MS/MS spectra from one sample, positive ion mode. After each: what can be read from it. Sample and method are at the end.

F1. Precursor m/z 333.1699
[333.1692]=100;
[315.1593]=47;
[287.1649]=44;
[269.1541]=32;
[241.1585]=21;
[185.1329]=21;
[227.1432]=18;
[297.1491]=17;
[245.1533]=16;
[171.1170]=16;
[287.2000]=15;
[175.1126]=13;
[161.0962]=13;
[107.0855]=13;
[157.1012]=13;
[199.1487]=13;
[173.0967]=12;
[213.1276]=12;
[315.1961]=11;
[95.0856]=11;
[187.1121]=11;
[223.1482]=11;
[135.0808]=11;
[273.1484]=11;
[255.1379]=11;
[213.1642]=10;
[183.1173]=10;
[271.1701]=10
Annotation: Ion formula C19H25O5+; adduct and structure open. (p = 1.00). Eluted at 7.7 min.
Fragment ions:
- 95.0856 = C7H11+
- 107.0855 = C8H11+
- 135.0808 = C9H11O+
- 157.1012 = C12H13+
- 161.0962 = C11H13O+
- 171.1170 = C13H15+
- 173.0967 = C12H13O+
- 175.1126 = C12H15O+
- 183.1173 = C14H15+
- 185.1329 = C14H17+
- 187.1121 = C13H15O+
- 199.1487 = C15H19+
- 213.1276 = C15H17O+
- 213.1642 = C16H21+
- 223.1482 = C17H19+
- 227.1432 = C16H19O+
- 241.1585 = C17H21O+ loss of C2H4O4
- 245.1533 = C16H21O2+ loss of C3H4O3
- 255.1379 = C17H19O2+ loss of C2H6O3
- 269.1541 = C18H21O2+ loss of CH2O2 + H2O
- 271.1701 = C18H23O2+ loss of CH2O3
- 273.1484 = C17H21O3+ loss of C2H4O2
- 287.1649 = C18H23O3+ loss of CH2O2
- 297.1491 = C19H21O3+ loss of 2 H2O
- 315.1593 = C19H23O4+ loss of H2O
- 333.1692 = C19H25O5+ (precursor)

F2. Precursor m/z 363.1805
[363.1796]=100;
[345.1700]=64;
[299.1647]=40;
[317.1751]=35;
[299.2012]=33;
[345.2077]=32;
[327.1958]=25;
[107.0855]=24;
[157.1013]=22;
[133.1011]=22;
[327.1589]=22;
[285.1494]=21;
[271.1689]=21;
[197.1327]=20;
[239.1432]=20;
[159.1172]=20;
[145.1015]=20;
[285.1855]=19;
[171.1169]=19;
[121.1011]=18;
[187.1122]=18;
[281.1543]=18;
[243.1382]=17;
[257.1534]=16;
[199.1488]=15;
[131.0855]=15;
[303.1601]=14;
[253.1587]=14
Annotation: C20H27O6+; most likely C20H26O6 as [M+H]+. No structure assigned. (p = 0.91). Eluted at 7.7 min.
Fragment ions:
- 107.0855 = C8H11+
- 121.1011 = C9H13+
- 131.0855 = C10H11+
- 133.1011 = C10H13+
- 145.1015 = C11H13+
- 157.1013 = C12H13+
- 159.1172 = C12H15+
- 171.1169 = C13H15+
- 187.1122 = C13H15O+
- 197.1327 = C15H17+
- 199.1488 = C15H19+
- 239.1432 = C17H19O+
- 243.1382 = C16H19O2+
- 253.1587 = C18H21O+
- 257.1534 = C17H21O2+
- 271.1689 = C18H23O2+ loss of C2H4O4
- 281.1543 = C19H21O2+ loss of CH6O4
- 285.1494 = C18H21O3+ loss of C2H6O3
- 285.1855 = C19H25O2+ loss of CH2O4
- 299.1647 = C19H23O3+ loss of CH2O2 + H2O
- 303.1601 = C18H23O4+ loss of C2H4O2
- 317.1751 = C19H25O4+ loss of CH2O2
- 327.1589 = C20H23O4+ loss of 2 H2O
- 345.1700 = C20H25O5+ loss of H2O
- 363.1796 = C20H27O6+ (precursor)

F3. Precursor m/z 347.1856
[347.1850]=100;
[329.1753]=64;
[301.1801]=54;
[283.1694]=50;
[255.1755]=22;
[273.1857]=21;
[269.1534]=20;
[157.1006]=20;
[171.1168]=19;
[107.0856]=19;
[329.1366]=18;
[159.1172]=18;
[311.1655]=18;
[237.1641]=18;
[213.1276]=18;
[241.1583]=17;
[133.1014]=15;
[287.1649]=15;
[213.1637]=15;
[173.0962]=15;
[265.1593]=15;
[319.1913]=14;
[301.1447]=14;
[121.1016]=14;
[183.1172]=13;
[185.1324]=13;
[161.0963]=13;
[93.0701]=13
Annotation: Ion formula C20H27O5+; adduct and structure open. (p = 1.00). Eluted at 7.7 min.
Fragment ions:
- 93.0701 = C7H9+
- 107.0856 = C8H11+
- 121.1016 = C9H13+
- 133.1014 = C10H13+
- 157.1006 = C12H13+
- 159.1172 = C12H15+
- 161.0963 = C11H13O+
- 171.1168 = C13H15+
- 173.0962 = C12H13O+
- 183.1172 = C14H15+
- 185.1324 = C14H17+
- 213.1276 = C15H17O+
- 213.1637 = C16H21+
- 237.1641 = C18H21+
- 241.1583 = C17H21O+
- 255.1755 = C18H23O+ loss of C2H4O4
- 265.1593 = C19H21O+ loss of CH6O4
- 269.1534 = C18H21O2+ loss of C2H6O3
- 273.1857 = C18H25O2+ loss of C2H2O3
- 283.1694 = C19H23O2+ loss of CH2O2 + H2O
- 287.1649 = C18H23O3+ loss of C2H4O2
- 301.1447 = C18H21O4+ loss of C2H6O
- 301.1801 = C19H25O3+ loss of CH2O2
- 311.1655 = C20H23O3+ loss of 2 H2O
- 319.1913 = C19H27O4+ loss of CO
- 329.1753 = C20H25O4+ loss of H2O
- 347.1850 = C20H27O5+ (precursor)

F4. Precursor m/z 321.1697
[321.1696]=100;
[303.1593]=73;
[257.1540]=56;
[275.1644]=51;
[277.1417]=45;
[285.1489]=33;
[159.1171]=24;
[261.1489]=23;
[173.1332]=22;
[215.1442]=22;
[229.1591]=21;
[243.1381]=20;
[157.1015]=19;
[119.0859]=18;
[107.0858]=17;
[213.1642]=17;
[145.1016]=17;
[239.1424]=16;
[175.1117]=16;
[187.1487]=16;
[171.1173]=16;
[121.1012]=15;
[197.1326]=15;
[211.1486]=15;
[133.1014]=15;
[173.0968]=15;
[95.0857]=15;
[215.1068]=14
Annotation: C18H25O5+; most likely C18H24O5 as [M+H]+. No structure assigned. (p = 0.90). Eluted at 7.7 min.
Fragment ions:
- 95.0857 = C7H11+
- 107.0858 = C8H11+
- 119.0859 = C9H11+
- 121.1012 = C9H13+
- 133.1014 = C10H13+
- 145.1016 = C11H13+
- 157.1015 = C12H13+
- 159.1171 = C12H15+
- 171.1173 = C13H15+
- 173.0968 = C12H13O+
- 173.1332 = C13H17+
- 175.1117 = C12H15O+
- 187.1487 = C14H19+
- 197.1326 = C15H17+
- 211.1486 = C16H19+
- 213.1642 = C16H21+
- 215.1068 = C14H15O2+
- 215.1442 = C15H19O+
- 229.1591 = C16H21O+ loss of C2H4O4
- 239.1424 = C17H19O+ loss of CH6O4
- 243.1381 = C16H19O2+ loss of C2H6O3
- 257.1540 = C17H21O2+ loss of CH2O2 + H2O
- 261.1489 = C16H21O3+ loss of C2H4O2
- 275.1644 = C17H23O3+ loss of CH2O2
- 285.1489 = C18H21O3+ loss of 2 H2O
- 303.1593 = C18H23O4+ loss of H2O
- 321.1696 = C18H25O5+ (precursor)

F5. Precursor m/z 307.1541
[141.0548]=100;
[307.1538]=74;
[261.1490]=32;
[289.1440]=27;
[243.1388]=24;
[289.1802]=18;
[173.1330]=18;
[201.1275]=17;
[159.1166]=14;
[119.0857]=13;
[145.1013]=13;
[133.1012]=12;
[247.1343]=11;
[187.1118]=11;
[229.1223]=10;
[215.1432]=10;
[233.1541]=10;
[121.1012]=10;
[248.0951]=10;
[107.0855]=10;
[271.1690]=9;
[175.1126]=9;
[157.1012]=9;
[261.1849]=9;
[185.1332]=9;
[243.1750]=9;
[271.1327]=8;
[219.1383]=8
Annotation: C17H23O5+; most likely C17H22O5 as [M+H]+. No structure assigned. (p = 0.78). Eluted at 7.7 min.
Structure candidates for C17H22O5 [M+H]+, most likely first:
- Tenulin, CC1CC2OC(=O)C3(C)C2C(OC3(C)O)C2(C)C(=O)C=CC12: 0.12
- none of these: 0.88
Fragment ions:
- 107.0855 = C8H11+
- 119.0857 = C9H11+
- 121.1012 = C9H13+
- 133.1012 = C10H13+
- 141.0548 = C7H9O3+
- 145.1013 = C11H13+
- 157.1012 = C12H13+
- 159.1166 = C12H15+
- 173.1330 = C13H17+
- 175.1126 = C12H15O+
- 185.1332 = C14H17+
- 187.1118 = C13H15O+
- 201.1275 = C14H17O+
- 215.1432 = C15H19O+ loss of C2H4O4
- 219.1383 = C14H19O2+ loss of C3H4O3
- 229.1223 = C15H17O2+ loss of C2H6O3
- 233.1541 = C15H21O2+ loss of C2H2O3
- 243.1388 = C16H19O2+ loss of CH2O2 + H2O
- 261.1490 = C16H21O3+ loss of CH2O2
- 271.1327 = C17H19O3+ loss of 2 H2O
- 289.1440 = C17H21O4+ loss of H2O
- 307.1538 = C17H23O5+ (precursor)

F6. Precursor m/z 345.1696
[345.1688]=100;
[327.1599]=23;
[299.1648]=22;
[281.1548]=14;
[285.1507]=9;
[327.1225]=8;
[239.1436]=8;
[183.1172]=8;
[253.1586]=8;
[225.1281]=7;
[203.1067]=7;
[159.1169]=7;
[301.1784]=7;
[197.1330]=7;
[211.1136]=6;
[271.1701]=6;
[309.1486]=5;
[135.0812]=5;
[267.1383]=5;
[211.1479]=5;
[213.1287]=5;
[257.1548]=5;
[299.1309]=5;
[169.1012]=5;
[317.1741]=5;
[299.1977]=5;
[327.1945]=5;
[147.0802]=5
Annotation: Ion formula C20H25O5+; adduct and structure open. (p = 1.00). Eluted at 7.7 min.
Fragment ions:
- 135.0812 = C9H11O+
- 147.0802 = C10H11O+
- 159.1169 = C12H15+
- 169.1012 = C13H13+
- 183.1172 = C14H15+
- 197.1330 = C15H17+
- 203.1067 = C13H15O2+
- 211.1479 = C16H19+
- 225.1281 = C16H17O+
- 239.1436 = C17H19O+
- 253.1586 = C18H21O+ loss of C2H4O4
- 257.1548 = C17H21O2+ loss of C3H4O3
- 267.1383 = C18H19O2+ loss of C2H6O3
- 271.1701 = C18H23O2+ loss of C2H2O3
- 281.1548 = C19H21O2+ loss of CH2O2 + H2O
- 299.1648 = C19H23O3+ loss of CH2O2
- 309.1486 = C20H21O3+ loss of 2 H2O
- 317.1741 = C19H25O4+ loss of CO
- 327.1599 = C20H23O4+ loss of H2O
- 345.1688 = C20H25O5+ (precursor)

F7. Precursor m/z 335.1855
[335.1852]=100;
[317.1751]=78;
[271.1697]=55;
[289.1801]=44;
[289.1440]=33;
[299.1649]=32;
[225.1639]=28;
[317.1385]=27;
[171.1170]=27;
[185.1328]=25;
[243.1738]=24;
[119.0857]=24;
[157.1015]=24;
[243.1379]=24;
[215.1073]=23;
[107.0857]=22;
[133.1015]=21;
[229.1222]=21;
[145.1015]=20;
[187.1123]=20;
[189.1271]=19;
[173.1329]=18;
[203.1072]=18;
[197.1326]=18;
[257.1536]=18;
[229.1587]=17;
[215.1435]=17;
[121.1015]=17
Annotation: Ion formula C19H27O5+; adduct and structure open. (p = 1.00). Eluted at 7.7 min.
Fragment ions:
- 107.0857 = C8H11+
- 119.0857 = C9H11+
- 121.1015 = C9H13+
- 133.1015 = C10H13+
- 145.1015 = C11H13+
- 157.1015 = C12H13+
- 171.1170 = C13H15+
- 173.1329 = C13H17+
- 185.1328 = C14H17+
- 187.1123 = C13H15O+
- 189.1271 = C13H17O+
- 197.1326 = C15H17+
- 203.1072 = C13H15O2+
- 215.1073 = C14H15O2+
- 215.1435 = C15H19O+
- 225.1639 = C17H21+
- 229.1222 = C15H17O2+
- 229.1587 = C16H21O+
- 243.1379 = C16H19O2+ loss of C3H8O3
- 243.1738 = C17H23O+ loss of C2H4O4
- 257.1536 = C17H21O2+ loss of C2H6O3
- 271.1697 = C18H23O2+ loss of CH2O2 + H2O
- 289.1440 = C17H21O4+ loss of C2H6O
- 289.1801 = C18H25O3+ loss of CH2O2
- 299.1649 = C19H23O3+ loss of 2 H2O
- 317.1751 = C19H25O4+ loss of H2O
- 335.1852 = C19H27O5+ (precursor)

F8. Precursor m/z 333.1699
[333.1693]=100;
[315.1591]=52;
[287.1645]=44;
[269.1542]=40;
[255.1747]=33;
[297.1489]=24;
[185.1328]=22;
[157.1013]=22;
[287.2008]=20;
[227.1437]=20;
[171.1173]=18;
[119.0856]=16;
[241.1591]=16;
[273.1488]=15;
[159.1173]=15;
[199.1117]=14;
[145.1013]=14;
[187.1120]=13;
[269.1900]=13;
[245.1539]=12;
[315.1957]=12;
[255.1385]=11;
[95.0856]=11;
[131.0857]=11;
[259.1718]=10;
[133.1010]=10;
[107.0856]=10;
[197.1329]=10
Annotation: Ion formula C19H25O5+; adduct and structure open. (p = 1.00). Eluted at 7.8 min.
Fragment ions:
- 95.0856 = C7H11+
- 107.0856 = C8H11+
- 119.0856 = C9H11+
- 131.0857 = C10H11+
- 133.1010 = C10H13+
- 145.1013 = C11H13+
- 157.1013 = C12H13+
- 159.1173 = C12H15+
- 171.1173 = C13H15+
- 185.1328 = C14H17+
- 187.1120 = C13H15O+
- 197.1329 = C15H17+
- 199.1117 = C14H15O+
- 227.1437 = C16H19O+
- 241.1591 = C17H21O+ loss of C2H4O4
- 245.1539 = C16H21O2+ loss of C3H4O3
- 255.1385 = C17H19O2+ loss of C2H6O3
- 255.1747 = C18H23O+ loss of CH2O4
- 269.1542 = C18H21O2+ loss of CH2O2 + H2O
- 273.1488 = C17H21O3+ loss of C2H4O2
- 287.1645 = C18H23O3+ loss of CH2O2
- 297.1489 = C19H21O3+ loss of 2 H2O
- 315.1591 = C19H23O4+ loss of H2O
- 333.1693 = C19H25O5+ (precursor)

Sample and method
Source given for the study: environmental samples
Acquired on: Q Exactive
Preparation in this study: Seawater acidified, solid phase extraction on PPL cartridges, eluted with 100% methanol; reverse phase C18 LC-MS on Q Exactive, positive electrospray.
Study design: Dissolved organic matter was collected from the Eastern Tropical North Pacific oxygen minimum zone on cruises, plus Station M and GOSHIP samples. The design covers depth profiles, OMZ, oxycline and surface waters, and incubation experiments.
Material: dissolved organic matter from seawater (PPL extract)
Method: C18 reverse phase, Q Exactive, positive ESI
Extract: solid phase extraction (PPL), methanol
Study: Lab ETNP 2017 and 2018
Tags: DOM, marine metabolomes
